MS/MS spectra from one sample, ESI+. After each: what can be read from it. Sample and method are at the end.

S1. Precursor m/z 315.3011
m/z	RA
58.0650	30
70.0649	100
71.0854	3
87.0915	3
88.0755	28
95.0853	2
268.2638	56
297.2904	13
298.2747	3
Ion formula C18H39N2O2+; adduct and structure open. RT 527 s.

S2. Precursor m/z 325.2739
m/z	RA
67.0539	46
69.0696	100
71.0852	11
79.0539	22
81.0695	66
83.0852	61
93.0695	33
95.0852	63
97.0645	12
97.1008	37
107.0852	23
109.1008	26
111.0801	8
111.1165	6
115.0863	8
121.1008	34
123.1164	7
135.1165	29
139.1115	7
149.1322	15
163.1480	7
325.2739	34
Ion formula C20H37O3+; adduct and structure open. Likely class: Glycerolipids. RT 527 s.

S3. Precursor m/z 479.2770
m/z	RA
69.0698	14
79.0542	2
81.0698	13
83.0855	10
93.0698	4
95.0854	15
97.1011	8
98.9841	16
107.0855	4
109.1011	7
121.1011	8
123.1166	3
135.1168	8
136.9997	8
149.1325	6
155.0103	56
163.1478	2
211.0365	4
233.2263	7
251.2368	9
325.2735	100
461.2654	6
Ion formula C23H44O8P+; adduct and structure open. Likely class: Glycerophospholipids. RT 528 s.

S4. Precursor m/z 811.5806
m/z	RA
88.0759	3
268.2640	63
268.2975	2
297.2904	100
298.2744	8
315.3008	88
Unassigned. RT 531 s.

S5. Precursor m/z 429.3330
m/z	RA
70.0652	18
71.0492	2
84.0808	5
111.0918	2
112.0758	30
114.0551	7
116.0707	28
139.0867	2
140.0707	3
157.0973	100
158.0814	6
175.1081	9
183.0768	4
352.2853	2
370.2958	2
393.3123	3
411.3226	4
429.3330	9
Ion formula C23H45N2O5+; adduct and structure open. Likely class: Carboxylic acids and derivatives. RT 532 s.

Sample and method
Source: Burkholderia
MS platform: Orbitrap ID-X
Study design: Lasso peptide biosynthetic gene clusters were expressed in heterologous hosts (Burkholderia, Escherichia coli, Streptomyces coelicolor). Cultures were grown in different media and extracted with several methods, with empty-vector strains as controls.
Extract: butanol
Medium: M20
Method: Orbitrap ID-X LC-MS/MS
Data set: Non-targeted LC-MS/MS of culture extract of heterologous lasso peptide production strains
